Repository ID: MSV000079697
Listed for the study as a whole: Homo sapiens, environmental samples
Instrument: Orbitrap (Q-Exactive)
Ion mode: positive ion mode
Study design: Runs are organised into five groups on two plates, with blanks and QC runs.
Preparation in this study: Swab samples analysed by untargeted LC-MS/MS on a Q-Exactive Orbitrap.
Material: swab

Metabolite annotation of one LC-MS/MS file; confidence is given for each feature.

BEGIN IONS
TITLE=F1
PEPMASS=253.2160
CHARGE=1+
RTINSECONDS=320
81.0704 83 C6H9+
83.0861 38 C6H11+
85.1018 15 C6H13+
93.0702 19 C7H9+
95.0859 100 C7H11+
97.1015 35 C7H13+
107.0858 20 C8H11+
109.1014 86 C8H13+
111.1172 22 C8H15+
121.1013 25 C9H13+
123.1169 45
127.1118 28
133.1012 12 C10H13+
135.1167 22 C10H15+
137.1324 20 C10H17+
147.1168 12
149.1323 17 C11H17+
151.1482 13 C11H19+
207.2106 14
217.1948 20 C16H25+ loss of 2 H2O
235.2055 14 C16H27O+ loss of H2O
253.2165 12 C16H29O2+ precursor
END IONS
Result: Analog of FA 20:2; mass difference -56.0626, -C4H8. Formula C16H28O2, [M+H]+. Probably C4H8 fewer (shorter chain); the site is not known. The formula is firmer than the structure.

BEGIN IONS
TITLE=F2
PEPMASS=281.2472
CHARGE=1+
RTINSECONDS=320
81.0704 62 C6H9+
83.0861 90 C6H11+
93.0712 23
95.0859 81 C7H11+
97.1016 100 C7H13+
107.0858 38 C8H11+
109.1015 65 C8H13+
111.1170 47 C8H15+
119.0858 30 C9H11+
121.1013 37 C9H13+
123.1170 40
133.1011 37 C10H13+
135.1168 38 C10H15+
137.1326 21 C10H17+
147.1166 34 C11H15+
149.1344 30
151.1118 21 C10H15O+
161.1346 31
163.1480 21 C12H19+
175.1483 26
245.2262 59 C18H29+ loss of 2 H2O
263.2366 56 C18H31O+ loss of H2O
END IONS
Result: The ion is C18H33O2+. Estimated probability 1.00.

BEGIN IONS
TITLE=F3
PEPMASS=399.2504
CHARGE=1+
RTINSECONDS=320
83.0860 25 C6H11+
89.0602 3
98.9845 15 H4O4P+
101.0964 34 C6H13O+
102.1009 2
109.1027 2
119.0857 11
120.0904 2
121.0665 2
124.9999 5 C2H6O4P+
143.0103 15 C2H8O5P+
199.0728 100 C6H16O5P+
200.0763 7
233.1536 3
243.0992 4 C8H20O6P+
271.1581 4
299.1308 2
299.1613 41 C12H28O6P+
300.1645 7
327.2166 3
399.2493 7 C18H40O7P+ precursor
END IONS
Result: C18H39O7P, [M+H]+: Tri(butoxyethyl)phosphate or an isomer (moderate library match). O(CCOCCCC)P(=O)(OCCOCCCC)OCCOCCCC

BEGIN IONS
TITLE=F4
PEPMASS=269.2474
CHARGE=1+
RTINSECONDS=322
81.0704 40 C6H9+
83.0861 37 C6H11+
85.0653 13 C5H9O+
85.1017 10 C6H13+
95.0859 59 C7H11+
97.1016 31 C7H13+
107.0858 19 C8H11+
109.1014 100 C8H13+
111.1170 28 C8H15+
121.1013 27 C9H13+
123.1170 68
127.1118 21 C8H15O+
135.1168 27 C10H15+
137.1324 43 C10H17+
149.1324 24
151.1481 15 C11H19+
163.1480 19
177.1635 11
191.1792 22 C14H23+ loss of C3H10O2
217.1950 17 C16H25+ loss of CH8O2
233.2261 18 C17H29+ loss of 2 H2O
235.2055 13 C16H27O+ loss of CH6O
END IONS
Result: C17H33O2+; most likely C17H32O2 as [M+H]+. No structure assigned. Estimated probability 0.83.

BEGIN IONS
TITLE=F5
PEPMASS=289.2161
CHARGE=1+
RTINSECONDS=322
81.0704 14 C6H9+
85.0654 12 C5H9O+
89.0603 16
95.0859 22 C7H11+
107.0871 10
109.1014 20 C8H13+
119.0871 14
123.1169 11
124.0885 11
127.0771 11
133.0666 13
133.1013 12 C10H13+
147.1167 16 C11H15+
149.1324 10 C11H17+
166.0976 16
201.1667 12
213.1639 9 C16H21+ loss of C3H8O2
253.1987 10
271.2049 57 C19H27O+ loss of H2O
272.2079 13
273.2246 10
289.2158 100 C19H29O2+ precursor
END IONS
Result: The ion is C19H29O2+. Estimated probability 1.00.
Possible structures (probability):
- androstanedione, CC12CCC3C(CCC4CC(=O)CCC43C)C1CCC2=O as [M+H]+ (0.07)
- CC12CCC3C(CCC4CCCC(=O)C43C)C1CCC2=O as [M+H]+ (0.04)
- Oxandrolone, CC12COC(=O)CC1CCC1C2CCC2(C)C1CCC2(C)O as [M+H-H2O]+ (0.03)
- none of these (0.86)

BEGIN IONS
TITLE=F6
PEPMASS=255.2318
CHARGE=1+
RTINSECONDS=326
81.0705 27 C6H9+
83.0861 19 C6H11+
85.0654 8 C5H9O+
85.1026 5
93.0703 11 C7H9+
95.0860 38 C7H11+
97.1016 18 C7H13+
99.0809 6 C6H11O+
107.0858 12 C8H11+
109.1015 33 C8H13+
111.1182 6
113.0977 5
121.1013 13 C9H13+
123.1169 21
135.1169 14 C10H15+
137.1325 8 C10H17+
149.1326 18
151.1499 5
163.1479 11
195.1381 13
219.2112 11 C16H27+ loss of 2 H2O
255.2316 100 C16H31O2+ precursor
END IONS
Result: The ion is C16H31O2+. Estimated probability 1.00.

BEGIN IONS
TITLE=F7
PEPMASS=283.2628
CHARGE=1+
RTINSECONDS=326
81.0704 83 C6H9+
83.0861 100 C6H11+
85.1017 59 C6H13+
93.0703 41 C7H9+
95.0860 87 C7H11+
97.0652 44 C6H9O+
97.1016 99 C7H13+
107.0858 53 C8H11+
109.1014 65 C8H13+
111.0807 34 C7H11O+
111.1171 39 C8H15+
121.1013 74 C9H13+
125.0962 35 C8H13O+
135.1169 83 C10H15+
139.1117 40 C9H15O+
149.1324 66 C11H17+
153.1273 32 C10H17O+
163.1480 45
171.0137 35
177.1637 29
247.2419 66 C18H31+ loss of 2 H2O
265.2523 41 C18H33O+ loss of H2O
END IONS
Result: The ion is C18H35O2+. Estimated probability 1.00.

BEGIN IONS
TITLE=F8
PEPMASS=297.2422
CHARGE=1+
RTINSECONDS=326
81.0705 66 C6H9+
83.0861 39 C6H11+
93.0704 22 C7H9+
95.0859 88 C7H11+
97.1015 35 C7H13+
107.0859 28 C8H11+
109.1015 69 C8H13+
119.0859 19 C9H11+
121.1013 39 C9H13+
123.1169 48
133.0650 29 C9H9O+
135.1167 34 C10H15+
149.1325 18 C11H17+
153.1293 20
159.0227 27
183.1379 56 C11H19O2+
243.1142 23
251.2408 23
261.2217 20 C18H29O+ loss of 2 H2O
279.2317 100 C18H31O2+ loss of H2O
280.2398 20
297.2415 45 C18H33O3+ precursor
END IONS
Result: The ion is C18H33O3+. Estimated probability 1.00.

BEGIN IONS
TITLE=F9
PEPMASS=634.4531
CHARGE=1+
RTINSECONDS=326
85.1017 22 C6H13+ (*CCCCCC)
87.0445 21 C4H7O2+
89.0602 100 C4H9O2+ (*CCOCCO)
90.0645 4
121.0649 18 C8H9O+
131.0705 8 C6H11O3+
133.0859 76 C6H13O3+ (*CCOCCOCCO)
134.0896 5
147.0824 10
149.0961 6 C10H13O+
163.1121 7 C11H15O+
165.0910 13 C10H13O2+
177.1120 23 C8H17O4+ (*CCOCCOCCOCCO)
247.2055 25 C17H27O+ (*CCOc1ccc(CCCCCCCCC)cc1)
248.2097 6
291.2313 35 C19H31O2+ (*CCOCCOc1ccc(CCCCCCCCC)cc1)
292.2350 10
335.2570 6
491.2857 6 C24H43O10+ (*c1ccc(OCCOCCOCCOCCOCCOCCOCCOCCOCCO)cc1)
617.4247 12 C33H61O10+ loss of NH3
618.4301 5
634.4560 6 C33H64NO10+ precursor
END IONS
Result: Nonoxynol-9, C33H60O10, [M+NH4]+, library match (level 2). SMILES O(CCOCCOCCOCCOCCOCCOCCOCCOCCO)c1ccc(CCCCCCCCC)cc1

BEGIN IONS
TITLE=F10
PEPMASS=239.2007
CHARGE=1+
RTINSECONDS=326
81.0705 35 C6H9+
83.0861 47 C6H11+
85.0290 85 C4H5O2+
85.1025 17
89.0602 26
91.0556 24
95.0860 56 C7H11+
97.0651 20 C6H9O+
97.1016 32 C7H13+
99.0444 29 C5H7O2+
105.0339 23
107.0869 18
109.1015 50 C8H13+
111.0820 15
113.0600 33 C6H9O2+
121.1013 21 C9H13+
123.0820 17
123.1169 34
127.0755 35 C7H11O2+
137.1343 16
221.1899 34 C15H25O+ loss of H2O
239.2004 100 C15H27O2+ precursor
END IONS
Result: The ion is C15H27O2+. Estimated probability 0.99.

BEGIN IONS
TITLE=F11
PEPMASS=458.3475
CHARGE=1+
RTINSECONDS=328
85.1017 23 C6H13+
89.0602 86
93.0713 10
119.0857 99 C9H11+
121.0649 67 C8H9O+
122.0698 7
123.1170 16
133.0860 69
135.0804 24 C9H11O+
147.0804 10 C10H11O+
165.0910 53 C10H13O2+
177.1124 12
209.1171 20 C12H17O3+
227.1312 7
247.2057 18 C17H27O+
291.2314 21
315.1799 100 C16H27O6+
316.1835 22
345.2375 8
415.2106 8
441.3204 29 C25H45O6+ loss of NH3
442.3242 9
END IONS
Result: The ion is C25H48NO6+. Likely class: Benzene and substituted derivatives. Estimated probability 1.00.

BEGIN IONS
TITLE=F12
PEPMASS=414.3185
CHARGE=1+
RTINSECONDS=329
81.0706 4 C6H9+
85.1017 8 C6H13+
89.0602 21
93.0704 4 C7H9+
95.0870 6
97.0663 4
107.0858 4 C8H11+
109.1015 7 C8H13+
119.0857 100 C9H11+
120.0891 8
121.0649 28 C8H9O+
133.0649 9 C9H9O+
133.0859 12
135.0804 6 C9H11O+
165.0910 15 C10H13O2+
209.1205 4
247.1325 4
271.1537 38 C14H23O5+
272.1567 7
307.2635 4 C20H35O2+
346.2407 4
397.2949 4
END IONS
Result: C23H44NO5+; most likely C23H40O5 as [M+NH4]+. No structure assigned. Estimated probability 0.96.
Possible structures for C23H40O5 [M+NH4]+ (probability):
- nonoxynol 4, CCCCCCCCCc1ccc(OCCOCCOCCOCCO)cc1 (0.08)
- CCCCCCC(C)(C)c1ccc(OCCOCCOCCOCCO)cc1 (0.05)
- none of these (0.87)
